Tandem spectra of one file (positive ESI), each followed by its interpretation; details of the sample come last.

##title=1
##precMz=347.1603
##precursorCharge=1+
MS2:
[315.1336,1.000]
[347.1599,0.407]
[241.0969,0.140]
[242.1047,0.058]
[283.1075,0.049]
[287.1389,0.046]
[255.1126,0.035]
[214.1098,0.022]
Composition C18H23N2O5+; not identified further. Retention 3.2 min.
Annotated peaks: 241.0969: C14H13N2O2+ | 283.1075: C16H15N2O3+ loss of C2H8O2 | 287.1389: C16H19N2O3+ loss of C2H4O2 | 315.1336: C17H19N2O4+ loss of CH4O | 347.1599: C18H23N2O5+ precursor

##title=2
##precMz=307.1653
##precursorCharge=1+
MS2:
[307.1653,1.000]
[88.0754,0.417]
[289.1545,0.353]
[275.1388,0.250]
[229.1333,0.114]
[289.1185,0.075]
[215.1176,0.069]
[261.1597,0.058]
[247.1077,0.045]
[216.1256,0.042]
Composition C16H23N2O4+; not identified further. Retention 3.2 min.
Annotated peaks: 88.0754: C4H10NO+ | 215.1176: C13H15N2O+ loss of C3H8O3 | 216.1256: C13H16N2O+• | 229.1333: C14H17N2O+ loss of C2H6O3 | 247.1077: C13H15N2O3+ loss of C3H8O | 261.1597: C15H21N2O2+ loss of CH2O2 | 275.1388: C15H19N2O3+ loss of CH4O | 289.1545: C16H21N2O3+ loss of H2O | 307.1653: C16H23N2O4+ precursor

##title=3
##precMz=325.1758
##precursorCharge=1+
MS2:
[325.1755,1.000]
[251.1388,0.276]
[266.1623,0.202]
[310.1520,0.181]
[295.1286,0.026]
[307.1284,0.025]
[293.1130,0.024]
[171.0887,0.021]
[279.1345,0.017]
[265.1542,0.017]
Best ion formula, uncertain: C16H25N2O5+. Retention 3.1 min.
Annotated peaks: 251.1388: C13H19N2O3+ loss of C3H6O2 | 265.1542: C14H21N2O3+ loss of C2H4O2 | 266.1623: C14H22N2O3+• | 295.1286: C14H19N2O5+ loss of C2H6 | 310.1520: C15H22N2O5+• | 325.1755: C16H25N2O5+ precursor

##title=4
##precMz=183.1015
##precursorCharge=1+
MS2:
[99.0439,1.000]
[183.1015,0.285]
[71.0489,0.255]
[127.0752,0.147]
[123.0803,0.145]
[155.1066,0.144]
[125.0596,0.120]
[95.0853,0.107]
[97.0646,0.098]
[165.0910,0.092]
Composition C10H15O3+; not identified further. Retention 3.0 min.
Annotated peaks: 71.0489: C4H7O+ | 95.0853: C7H11+ loss of C3H4O3 | 97.0646: C6H9O+ loss of C4H6O2 | 99.0439: C5H7O2+ loss of C5H8O | 123.0803: C8H11O+ loss of C2H4O2 | 125.0596: C7H9O2+ loss of C3H6O | 127.0752: C7H11O2+ loss of C3H4O | 155.1066: C9H15O2+ loss of CO | 165.0910: C10H13O2+ loss of H2O | 183.1015: C10H15O3+ precursor

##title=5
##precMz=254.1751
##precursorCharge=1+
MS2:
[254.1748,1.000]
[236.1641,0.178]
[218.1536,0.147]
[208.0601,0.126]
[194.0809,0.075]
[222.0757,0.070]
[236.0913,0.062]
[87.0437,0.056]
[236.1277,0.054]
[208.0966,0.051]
Composition C14H24NO3+; not identified further. Retention 3.1 min.
Annotated peaks: 87.0437: C4H7O2+ | 218.1536: C14H20NO+ loss of 2 H2O | 236.1641: C14H22NO2+ loss of H2O | 254.1748: C14H24NO3+ precursor

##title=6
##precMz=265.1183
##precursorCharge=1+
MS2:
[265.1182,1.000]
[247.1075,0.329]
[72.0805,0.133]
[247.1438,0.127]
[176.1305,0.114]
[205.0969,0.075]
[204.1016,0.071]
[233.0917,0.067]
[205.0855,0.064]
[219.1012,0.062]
Composition C13H17N2O4+; not identified further. Retention 3.0 min.
Annotated peaks: 72.0805: C4H10N+ | 176.1305: C11H16N2+• | 204.1016: C12H14NO2+ loss of CH3NO2 | 205.0855: C12H13O3+ loss of CH4N2O | 205.0969: C11H13N2O2+ loss of C2H4O2 | 233.0917: C12H13N2O3+ loss of CH4O | 247.1075: C13H15N2O3+ loss of H2O | 265.1182: C13H17N2O4+ precursor

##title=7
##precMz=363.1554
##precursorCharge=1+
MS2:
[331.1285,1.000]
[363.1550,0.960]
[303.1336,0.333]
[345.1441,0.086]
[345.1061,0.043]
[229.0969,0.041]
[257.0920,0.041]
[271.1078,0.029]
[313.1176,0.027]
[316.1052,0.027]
Likely formula C18H22N2O6 ([M+H]+, ion C18H23N2O6+). Retention 2.9 min.
Annotated peaks: 229.0969: C13H13N2O2+ | 257.0920: C14H13N2O3+ | 303.1336: C16H19N2O4+ loss of C2H4O2 | 331.1285: C17H19N2O5+ loss of CH4O | 345.1441: C18H21N2O5+ loss of H2O | 363.1550: C18H23N2O6+ precursor

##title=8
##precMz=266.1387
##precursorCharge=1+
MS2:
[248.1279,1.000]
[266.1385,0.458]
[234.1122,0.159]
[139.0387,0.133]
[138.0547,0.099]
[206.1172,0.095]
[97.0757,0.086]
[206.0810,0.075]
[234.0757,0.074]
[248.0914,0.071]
Composition C14H20NO4+; not identified further. Retention 3.4 min.
Annotated peaks: 138.0547: C7H8NO2+ | 139.0387: C7H7O3+ | 206.0810: C11H12NO3+ loss of C3H8O | 206.1172: C12H16NO2+ loss of C2H4O2 | 234.1122: C13H16NO3+ loss of CH4O | 248.1279: C14H18NO3+ loss of H2O | 266.1385: C14H20NO4+ precursor

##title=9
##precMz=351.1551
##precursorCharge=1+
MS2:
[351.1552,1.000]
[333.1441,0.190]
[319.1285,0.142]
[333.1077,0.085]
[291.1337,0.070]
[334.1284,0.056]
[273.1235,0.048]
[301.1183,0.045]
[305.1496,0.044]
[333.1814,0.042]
Composition C17H23N2O6+; not identified further. Retention 3.0 min.
Annotated peaks: 273.1235: C15H17N2O3+ loss of C2H6O3 | 291.1337: C15H19N2O4+ loss of C2H4O2 | 301.1183: C16H17N2O4+ loss of CH6O2 | 305.1496: C16H21N2O4+ loss of CH2O2 | 319.1285: C16H19N2O5+ loss of CH4O | 333.1441: C17H21N2O5+ loss of H2O | 334.1284: C17H20NO6+ loss of NH3 | 351.1552: C17H23N2O6+ precursor

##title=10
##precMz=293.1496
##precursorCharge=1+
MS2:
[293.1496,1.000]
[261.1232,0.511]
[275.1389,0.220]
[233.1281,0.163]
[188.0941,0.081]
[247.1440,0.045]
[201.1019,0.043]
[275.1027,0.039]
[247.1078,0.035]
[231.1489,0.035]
Composition C15H21N2O4+; not identified further. Retention 3.0 min.
Annotated peaks: 188.0941: C11H12N2O+• | 201.1019: C12H13N2O+ loss of C3H8O3 | 231.1489: C14H19N2O+ loss of CH2O3 | 233.1281: C13H17N2O2+ loss of C2H4O2 | 247.1078: C13H15N2O3+ loss of C2H6O | 247.1440: C14H19N2O2+ loss of CH2O2 | 261.1232: C14H17N2O3+ loss of CH4O | 275.1389: C15H19N2O3+ loss of H2O | 293.1496: C15H21N2O4+ precursor

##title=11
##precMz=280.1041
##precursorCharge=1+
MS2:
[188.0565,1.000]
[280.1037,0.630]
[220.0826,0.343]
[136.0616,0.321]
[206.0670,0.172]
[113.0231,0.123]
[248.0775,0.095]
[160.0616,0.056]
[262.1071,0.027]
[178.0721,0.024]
Likely formula C11H13N5O4 ([M+H]+, ion C11H14N5O4+). Class: Carboxylic acids and derivatives. Retention 3.0 min.
Annotated peaks: 113.0231: C5H5O3+ | 136.0616: C5H6N5+ | 160.0616: C7H6N5+ | 188.0565: C8H6N5O+ loss of C3H8O3 | 206.0670: C8H8N5O2+ loss of C3H6O2 | 220.0826: C9H10N5O2+ loss of C2H4O2 | 248.0775: C10H10N5O3+ loss of CH4O | 280.1037: C11H14N5O4+ precursor
Structure candidates for C11H13N5O4 [M+H]+, most likely first: COC(=O)CC(Nc1ncnc2nc[nH]c12)C(=O)OC (in silico), p=0.17 | not listed, p=0.83

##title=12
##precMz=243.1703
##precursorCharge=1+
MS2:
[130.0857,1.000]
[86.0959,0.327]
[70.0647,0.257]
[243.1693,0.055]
Likely formula C12H22N2O3 ([M+H]+, ion C12H23N2O3+). Class: Carboxylic acids and derivatives. Retention 3.3 min.
Annotated peaks: 70.0647: C4H8N+ | 86.0959: C5H12N+ | 130.0857: C6H12NO2+ | 243.1693: C12H23N2O3+ precursor

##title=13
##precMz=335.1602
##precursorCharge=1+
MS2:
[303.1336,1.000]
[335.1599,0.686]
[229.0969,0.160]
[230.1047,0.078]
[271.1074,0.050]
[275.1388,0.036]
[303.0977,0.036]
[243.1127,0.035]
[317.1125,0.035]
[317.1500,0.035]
Composition C17H23N2O5+; not identified further. Retention 3.3 min.
Annotated peaks: 229.0969: C13H13N2O2+ | 271.1074: C15H15N2O3+ loss of C2H8O2 | 303.1336: C16H19N2O4+ loss of CH4O | 335.1599: C17H23N2O5+ precursor

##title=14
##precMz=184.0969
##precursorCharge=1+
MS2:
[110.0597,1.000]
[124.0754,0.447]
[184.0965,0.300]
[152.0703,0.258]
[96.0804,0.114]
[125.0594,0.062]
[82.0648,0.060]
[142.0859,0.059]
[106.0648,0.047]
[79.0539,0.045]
Likely formula C9H13NO3 ([M+H]+, ion C9H14NO3+). Retention 3.5 min.
Annotated peaks: 79.0539: C6H7+ | 82.0648: C5H8N+ | 96.0804: C6H10N+ loss of C3H4O3 | 106.0648: C7H8N+ loss of C2H6O3 | 110.0597: C6H8NO+ loss of C3H6O2 | 124.0754: C7H10NO+ loss of C2H4O2 | 125.0594: C7H9O2+ loss of C2H5NO | 142.0859: C7H12NO2+ loss of C2H2O | 152.0703: C8H10NO2+ loss of CH4O | 184.0965: C9H14NO3+ precursor

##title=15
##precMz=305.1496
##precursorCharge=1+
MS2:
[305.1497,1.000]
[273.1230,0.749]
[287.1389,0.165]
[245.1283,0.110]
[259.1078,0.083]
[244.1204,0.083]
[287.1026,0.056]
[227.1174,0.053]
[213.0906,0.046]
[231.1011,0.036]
Composition C16H21N2O4+; not identified further. Retention 2.9 min.
Annotated peaks: 213.0906: C14H13O2+ loss of C2H8N2O2 | 227.1174: C14H15N2O+ loss of C2H6O3 | 231.1011: C14H15O3+ loss of C2H6N2O | 244.1204: C14H16N2O2+• | 245.1283: C14H17N2O2+ loss of C2H4O2 | 259.1078: C14H15N2O3+ loss of C2H6O | 273.1230: C15H17N2O3+ loss of CH4O | 287.1389: C16H19N2O3+ loss of H2O | 305.1497: C16H21N2O4+ precursor

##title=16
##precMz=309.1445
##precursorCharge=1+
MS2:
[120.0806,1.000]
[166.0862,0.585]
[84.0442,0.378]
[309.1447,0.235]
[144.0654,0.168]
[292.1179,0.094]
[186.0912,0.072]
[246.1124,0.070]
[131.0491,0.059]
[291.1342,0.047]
Likely formula C15H20N2O5 ([M+H]+, ion C15H21N2O5+). Class: Carboxylic acids and derivatives. Retention 3.2 min.
Annotated peaks: 84.0442: C4H6NO+ | 120.0806: C8H10N+ | 131.0491: C9H7O+ | 144.0654: C6H10NO3+ | 166.0862: C9H12NO2+ | 186.0912: C12H12NO+ | 246.1124: C14H16NO3+ loss of CH5NO2 | 291.1342: C15H19N2O4+ loss of H2O | 292.1179: C15H18NO5+ loss of NH3 | 309.1447: C15H21N2O5+ precursor
Structure candidates for C15H20N2O5 [M+H]+, most likely first: COC(=O)C(N)CCC(=O)NC(Cc1ccccc1)C(=O)O (in silico), p=0.16 | not listed, p=0.84

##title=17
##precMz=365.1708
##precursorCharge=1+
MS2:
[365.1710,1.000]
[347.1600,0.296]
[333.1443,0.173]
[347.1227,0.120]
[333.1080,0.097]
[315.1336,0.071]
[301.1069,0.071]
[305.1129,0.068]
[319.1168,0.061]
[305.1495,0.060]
Composition C18H25N2O6+; not identified further. Retention 3.5 min.
Annotated peaks: 301.1069: C17H17O5+ loss of CH8N2O | 305.1129: C15H17N2O5+ loss of C3H8O | 305.1495: C16H21N2O4+ loss of C2H4O2 | 315.1336: C17H19N2O4+ loss of CH6O2 | 319.1168: C17H19O6+ loss of CH6N2 | 333.1443: C17H21N2O5+ loss of CH4O | 347.1600: C18H23N2O5+ loss of H2O | 365.1710: C18H25N2O6+ precursor

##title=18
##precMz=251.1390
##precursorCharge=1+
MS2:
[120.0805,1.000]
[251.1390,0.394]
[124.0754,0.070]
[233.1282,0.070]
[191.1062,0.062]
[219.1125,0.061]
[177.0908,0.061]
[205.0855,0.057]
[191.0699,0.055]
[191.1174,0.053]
Composition C13H19N2O3+; not identified further. Class: Carboxylic acids and derivatives. Retention 3.1 min.
Annotated peaks: 120.0805: C8H10N+ | 124.0754: C7H10NO+ | 177.0908: C11H13O2+ loss of C2H6N2O | 191.0699: C11H11O3+ loss of C2H8N2 | 191.1062: C12H15O2+ loss of CH4N2O | 191.1174: C11H15N2O+ loss of C2H4O2 | 205.0855: C12H13O3+ loss of CH6N2 | 219.1125: C12H15N2O2+ loss of CH4O | 233.1282: C13H17N2O2+ loss of H2O | 251.1390: C13H19N2O3+ precursor

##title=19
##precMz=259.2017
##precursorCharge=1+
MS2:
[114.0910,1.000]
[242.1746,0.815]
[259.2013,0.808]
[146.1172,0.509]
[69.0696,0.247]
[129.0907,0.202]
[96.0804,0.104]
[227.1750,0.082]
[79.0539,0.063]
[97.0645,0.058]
Likely formula C13H26N2O3 ([M+H]+, ion C13H27N2O3+). Class: Fatty Acyls. Retention 3.0 min.
Annotated peaks: 69.0696: C5H9+ | 79.0539: C6H7+ | 96.0804: C6H10N+ | 97.0645: C6H9O+ | 114.0910: C6H12NO+ | 129.0907: C7H13O2+ | 146.1172: C7H16NO2+ | 227.1750: C12H23N2O2+ loss of CH4O | 242.1746: C13H24NO3+ loss of NH3 | 259.2013: C13H27N2O3+ precursor
Structure candidates for C13H26N2O3 [M+H]+, most likely first: methyl 6-(6-aminohexanoylamino)hexanoate, COC(=O)CCCCCNC(=O)CCCCCN (in silico), p=0.14 | not listed, p=0.86

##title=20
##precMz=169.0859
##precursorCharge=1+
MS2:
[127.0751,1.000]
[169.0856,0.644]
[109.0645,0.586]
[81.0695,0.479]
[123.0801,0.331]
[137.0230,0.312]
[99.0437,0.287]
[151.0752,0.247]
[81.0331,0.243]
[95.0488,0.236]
Composition C9H13O3+; not identified further. Retention 3.2 min.
Annotated peaks: 81.0331: C5H5O+ loss of C4H8O2 | 81.0695: C6H9+ loss of C3H4O3 | 95.0488: C6H7O+ loss of C3H6O2 | 99.0437: C5H7O2+ loss of C4H6O | 109.0645: C7H9O+ loss of C2H4O2 | 123.0801: C8H11O+ loss of CH2O2 | 127.0751: C7H11O2+ loss of C2H2O | 151.0752: C9H11O2+ loss of H2O | 169.0856: C9H13O3+ precursor

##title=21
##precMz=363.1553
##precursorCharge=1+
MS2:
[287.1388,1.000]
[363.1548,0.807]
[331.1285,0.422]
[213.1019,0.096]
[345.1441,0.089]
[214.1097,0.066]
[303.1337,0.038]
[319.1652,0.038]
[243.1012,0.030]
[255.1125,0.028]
Composition C18H23N2O6+; not identified further. Retention 3.4 min.
Annotated peaks: 213.1019: C13H13N2O+ | 287.1388: C16H19N2O3+ loss of C2H4O3 | 331.1285: C17H19N2O5+ loss of CH4O | 345.1441: C18H21N2O5+ loss of H2O | 363.1548: C18H23N2O6+ precursor

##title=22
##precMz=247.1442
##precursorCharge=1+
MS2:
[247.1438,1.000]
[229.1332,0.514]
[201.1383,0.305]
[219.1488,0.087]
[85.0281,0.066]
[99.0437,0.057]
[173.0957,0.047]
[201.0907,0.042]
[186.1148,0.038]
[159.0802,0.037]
Composition C14H19N2O2+; not identified further. Retention 2.9 min.
Annotated peaks: 85.0281: C4H5O2+ | 99.0437: C5H7O2+ | 159.0802: C11H11O+ loss of C3H8N2O | 173.0957: C12H13O+ loss of C2H6N2O | 201.0907: C13H13O2+ loss of CH6N2 | 201.1383: C13H17N2+ loss of CH2O2 | 219.1488: C13H19N2O+ loss of CO | 229.1332: C14H17N2O+ loss of H2O | 247.1438: C14H19N2O2+ precursor

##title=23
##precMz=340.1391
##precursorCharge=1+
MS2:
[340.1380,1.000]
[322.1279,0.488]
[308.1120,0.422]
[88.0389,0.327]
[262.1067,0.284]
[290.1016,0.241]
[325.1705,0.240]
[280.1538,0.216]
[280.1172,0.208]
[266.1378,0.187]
Composition C16H22NO7+; not identified further. Retention 3.5 min.
Annotated peaks: 88.0389: C3H6NO2+ | 262.1067: C14H16NO4+ loss of C2H6O3 | 266.1378: C14H20NO4+ loss of C2H2O3 | 280.1172: C14H18NO5+ loss of C2H4O2 | 290.1016: C15H16NO5+ loss of CH6O2 | 308.1120: C15H18NO6+ loss of CH4O | 322.1279: C16H20NO6+ loss of H2O | 340.1380: C16H22NO7+ precursor

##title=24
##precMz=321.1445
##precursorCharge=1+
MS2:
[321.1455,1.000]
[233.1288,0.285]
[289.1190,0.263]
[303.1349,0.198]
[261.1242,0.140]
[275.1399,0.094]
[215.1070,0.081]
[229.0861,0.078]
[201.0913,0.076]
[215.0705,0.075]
Composition C16H21N2O5+; not identified further. Retention 3.5 min.
Annotated peaks: 201.0913: C13H13O2+ | 215.0705: C13H11O3+ | 215.1070: C14H15O2+ | 229.0861: C14H13O3+ loss of C2H8N2O2 | 233.1288: C13H17N2O2+ loss of C3H4O3 | 321.1455: C16H21N2O5+ precursor

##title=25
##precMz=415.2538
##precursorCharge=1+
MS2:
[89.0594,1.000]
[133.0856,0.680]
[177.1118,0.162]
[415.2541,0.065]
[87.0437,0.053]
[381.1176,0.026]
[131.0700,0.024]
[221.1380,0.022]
[M+H]+ of C18H38O10. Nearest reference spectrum Nonaethylene glycol, OCCOCCOCCOCCOCCOCCOCCOCCOCCO; the fit is partial, so an isomer is as likely. Compound class: Organic oxygen compounds > Organooxygen compounds. Retention 3.5 min.
Annotated peaks: 87.0437: C4H7O2+ | 89.0594: C4H9O2+ | 131.0700: C6H11O3+ | 133.0856: C6H13O3+ | 177.1118: C8H17O4+ | 221.1380: C10H21O5+ | 415.2541: C18H39O10+ precursor

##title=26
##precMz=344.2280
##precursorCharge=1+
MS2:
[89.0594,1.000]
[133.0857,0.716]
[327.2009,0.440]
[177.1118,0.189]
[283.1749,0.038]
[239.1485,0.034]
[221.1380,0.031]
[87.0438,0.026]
[M+NH4]+ of C14H30O8: heptaethylene glycol, OCCOCCOCCOCCOCCOCCOCCO. Class: Organooxygen compounds. Retention 3.0 min.
Annotated peaks: 89.0594: C4H9O2+ (*CCOCCO) | 133.0857: C6H13O3+ (*CCOCCOCCO) | 177.1118: C8H17O4+ (*CCOCCOCCOCCO) | 327.2009: C14H31O8+ loss of NH3
Structure candidates for C14H30O8 [M+NH4]+, most likely first: heptaethylene glycol, OCCOCCOCCOCCOCCOCCOCCO, p=0.96 | not listed, p=0.04

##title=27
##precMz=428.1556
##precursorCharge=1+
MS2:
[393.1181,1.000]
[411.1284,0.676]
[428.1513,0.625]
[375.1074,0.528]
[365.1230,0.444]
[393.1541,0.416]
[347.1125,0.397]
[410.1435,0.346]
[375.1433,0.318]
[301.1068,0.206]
No confident match or formula. Retention 3.3 min.

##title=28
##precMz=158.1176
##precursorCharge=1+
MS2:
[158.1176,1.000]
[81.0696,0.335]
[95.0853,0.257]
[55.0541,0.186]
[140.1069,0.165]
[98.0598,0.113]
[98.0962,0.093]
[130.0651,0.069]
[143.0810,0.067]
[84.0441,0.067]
Likely formula C8H15NO2 ([M+H]+, ion C8H16NO2+). Retention 3.3 min.
Annotated peaks: 55.0541: C4H7+ | 81.0696: C6H9+ loss of C2H7NO2 | 84.0441: C4H6NO+ loss of C4H10O | 95.0853: C7H11+ loss of CH5NO2 | 98.0598: C5H8NO+ loss of C3H8O | 98.0962: C6H12N+ loss of C2H4O2 | 140.1069: C8H14NO+ loss of H2O | 158.1176: C8H16NO2+ precursor

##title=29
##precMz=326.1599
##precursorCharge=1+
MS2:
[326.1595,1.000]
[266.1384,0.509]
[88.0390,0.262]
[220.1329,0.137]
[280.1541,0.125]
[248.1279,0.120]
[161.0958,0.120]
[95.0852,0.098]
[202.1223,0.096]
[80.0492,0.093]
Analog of 3-Pyrrolidineacetic acid, 2-carboxy-4-[(1Z,3E,5R)-5-carboxy-1-methyl-1,3-hexadien-1-yl]-, (2S,3S,4S)- (CC(=CC=CC(C)C(=O)O)C1CNC(C(=O)O)C1CC(=O)O); mass difference +14.0157, +CH2. Formula C16H23NO6, [M+H]+. Probably one more CH2 (methylated form or homolog); the site is not known. The formula is firmer than the structure. Retention 3.0 min.
Annotated peaks: 80.0492: C5H6N+ | 88.0390: C3H6NO2+ | 95.0852: C7H11+ | 161.0958: C11H13O+ | 202.1223: C13H16NO+ | 220.1329: C13H18NO2+ | 248.1279: C14H18NO3+ loss of C2H6O3 | 266.1384: C14H20NO4+ loss of C2H4O2 | 280.1541: C15H22NO4+ loss of CH2O2 | 326.1595: C16H24NO6+ precursor

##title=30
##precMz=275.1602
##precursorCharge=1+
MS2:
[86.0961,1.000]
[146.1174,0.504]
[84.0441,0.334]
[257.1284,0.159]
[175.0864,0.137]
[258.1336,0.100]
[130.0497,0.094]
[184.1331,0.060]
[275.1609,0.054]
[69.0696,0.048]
Level 3: related to the [M+H]+ ion of gamma-Glutamylleucine, CC(C)CC(N=C(O)CCC(N)C(=O)O)C(=O)O, with +CH2 (+14.0157 Da). Ion C12H23N2O5+, neutral C12H22N2O5. Most simply one more CH2 (methylated form or homolog), position undetermined. The link is tentative. Retention 3.4 min.
Annotated peaks: 84.0441: C4H6NO+ | 86.0961: C5H12N+ | 130.0497: C5H8NO3+ | 146.1174: C7H16NO2+ | 184.1331: C10H18NO2+ loss of C2H5NO3 | 258.1336: C12H20NO5+ loss of NH3 | 275.1609: C12H23N2O5+ precursor

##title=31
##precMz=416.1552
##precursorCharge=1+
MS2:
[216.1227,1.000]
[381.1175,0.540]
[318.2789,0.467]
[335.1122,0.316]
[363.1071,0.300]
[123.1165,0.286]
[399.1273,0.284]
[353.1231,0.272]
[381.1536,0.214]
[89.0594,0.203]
Composition C18H26NO10+; not identified further. Retention 3.5 min.
Annotated peaks: 89.0594: C4H9O2+ | 123.1165: C9H15+ | 216.1227: C10H18NO4+ | 335.1122: C17H19O7+ loss of CH7NO3 | 353.1231: C17H21O8+ loss of CH5NO2 | 363.1071: C18H19O8+ loss of 2 H2O + NH3 | 381.1175: C18H21O9+ loss of H2O + NH3 | 399.1273: C18H23O10+ loss of NH3

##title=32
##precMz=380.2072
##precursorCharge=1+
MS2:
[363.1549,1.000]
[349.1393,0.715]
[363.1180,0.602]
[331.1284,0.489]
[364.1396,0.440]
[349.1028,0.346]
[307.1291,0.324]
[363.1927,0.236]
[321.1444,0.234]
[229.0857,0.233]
Unknown. Retention 3.1 min.

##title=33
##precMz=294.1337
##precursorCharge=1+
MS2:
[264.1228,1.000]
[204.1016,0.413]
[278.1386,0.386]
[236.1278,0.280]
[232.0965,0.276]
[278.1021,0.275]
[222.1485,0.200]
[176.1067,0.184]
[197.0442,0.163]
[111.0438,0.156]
Composition C15H20NO5+; not identified further. Retention 3.4 min.
Annotated peaks: 111.0438: C6H7O2+ | 176.1067: C11H14NO+ | 197.0442: C9H9O5+ loss of C6H11N | 204.1016: C12H14NO2+ loss of C3H6O3 | 222.1485: C13H20NO2+ loss of C2O3 | 232.0965: C13H14NO3+ loss of C2H6O2 | 236.1278: C13H18NO3+ loss of C2H2O2 | 264.1228: C14H18NO4+ loss of CH2O | 278.1021: C14H16NO5+ loss of CH4

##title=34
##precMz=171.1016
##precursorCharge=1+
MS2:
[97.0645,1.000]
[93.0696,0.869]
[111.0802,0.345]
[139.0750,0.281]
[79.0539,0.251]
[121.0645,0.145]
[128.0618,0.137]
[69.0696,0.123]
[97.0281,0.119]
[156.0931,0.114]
Level 3: related to the [M+H]+ ion of Methyl jasmonate, CCC=CCC1C(=O)CCC1CC(=O)OC, with -C4H6 (-54.0470 Da). So [M+H]+ of C9H14O3. The scaffold is a hypothesis. Retention 3.5 min.
Annotated peaks: 69.0696: C5H9+ | 79.0539: C6H7+ loss of C3H8O3 | 93.0696: C7H9+ loss of C2H6O3 | 97.0281: C5H5O2+ loss of C4H10O | 97.0645: C6H9O+ loss of C3H6O2 | 111.0802: C7H11O+ loss of C2H4O2 | 121.0645: C8H9O+ loss of CH6O2 | 139.0750: C8H11O2+ loss of CH4O

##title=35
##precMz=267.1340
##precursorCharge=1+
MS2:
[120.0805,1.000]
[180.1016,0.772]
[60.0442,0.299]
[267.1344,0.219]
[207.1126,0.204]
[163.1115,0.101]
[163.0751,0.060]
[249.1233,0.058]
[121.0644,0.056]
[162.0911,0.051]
Likely formula C13H18N2O4 ([M+H]+, ion C13H19N2O4+). Class: Carboxylic acids and derivatives. Retention 3.3 min.
Annotated peaks: 60.0442: C2H6NO+ | 120.0805: C8H10N+ | 121.0644: C8H9O+ | 162.0911: C10H12NO+ | 163.0751: C10H11O2+ | 163.1115: C11H15O+ | 180.1016: C10H14NO2+ loss of C3H5NO2 | 207.1126: C11H15N2O2+ loss of C2H4O2 | 249.1233: C13H17N2O3+ loss of H2O | 267.1344: C13H19N2O4+ precursor
Structure candidates for C13H18N2O4 [M+H]+, most likely first: COC(=O)C(Cc1ccccc1)NC(=O)C(N)CO (in silico), p=0.19 | COC(=O)C(Cc1ccccc1)NC(=O)C(O)CN, p=0.04 | not listed, p=0.77

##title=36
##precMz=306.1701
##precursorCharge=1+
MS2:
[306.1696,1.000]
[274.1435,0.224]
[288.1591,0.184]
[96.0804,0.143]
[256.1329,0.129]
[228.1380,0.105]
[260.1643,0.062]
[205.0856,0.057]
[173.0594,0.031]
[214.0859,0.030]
Likely formula C17H23NO4 ([M+H]+, ion C17H24NO4+). Retention 3.3 min.
Annotated peaks: 96.0804: C6H10N+ | 173.0594: C11H9O2+ | 205.0856: C12H13O3+ | 228.1380: C15H18NO+ loss of C2H6O3 | 256.1329: C16H18NO2+ loss of CH6O2 | 260.1643: C16H22NO2+ loss of CH2O2 | 274.1435: C16H20NO3+ loss of CH4O | 288.1591: C17H22NO3+ loss of H2O | 306.1696: C17H24NO4+ precursor

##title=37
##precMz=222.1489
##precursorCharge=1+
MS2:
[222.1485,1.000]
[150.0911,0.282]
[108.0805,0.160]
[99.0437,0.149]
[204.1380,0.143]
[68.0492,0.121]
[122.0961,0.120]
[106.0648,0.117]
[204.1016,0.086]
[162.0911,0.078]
Composition C13H20NO2+; not identified further. Retention 3.1 min.
Annotated peaks: 68.0492: C4H6N+ | 99.0437: C5H7O2+ | 106.0648: C7H8N+ | 108.0805: C7H10N+ | 122.0961: C8H12N+ | 150.0911: C9H12NO+ loss of C4H8O | 162.0911: C10H12NO+ loss of C3H8O | 204.1380: C13H18NO+ loss of H2O | 222.1485: C13H20NO2+ precursor

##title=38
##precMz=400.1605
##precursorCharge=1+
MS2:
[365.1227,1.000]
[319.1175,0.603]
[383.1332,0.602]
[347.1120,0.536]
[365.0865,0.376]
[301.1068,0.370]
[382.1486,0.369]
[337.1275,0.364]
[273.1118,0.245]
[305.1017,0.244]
Composition C18H26NO9+; not identified further. Retention 3.4 min.
Annotated peaks: 273.1118: C16H17O4+ | 301.1068: C17H17O5+ loss of CH9NO4 | 305.1017: C16H17O6+ loss of C2H9NO3 | 319.1175: C17H19O6+ loss of CH7NO3 | 337.1275: C17H21O7+ loss of CH5NO2 | 347.1120: C18H19O7+ loss of 2 H2O + NH3 | 365.1227: C18H21O8+ loss of H2O + NH3 | 382.1486: C18H24NO8+ loss of H2O | 383.1332: C18H23O9+ loss of NH3

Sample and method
MS platform: Orbitrap Fusion Lumos
Run details: material: algal extract mixed with marine dissolved organic matter; method: positive mode, MS2, Orbitrap Fusion Lumos
Title: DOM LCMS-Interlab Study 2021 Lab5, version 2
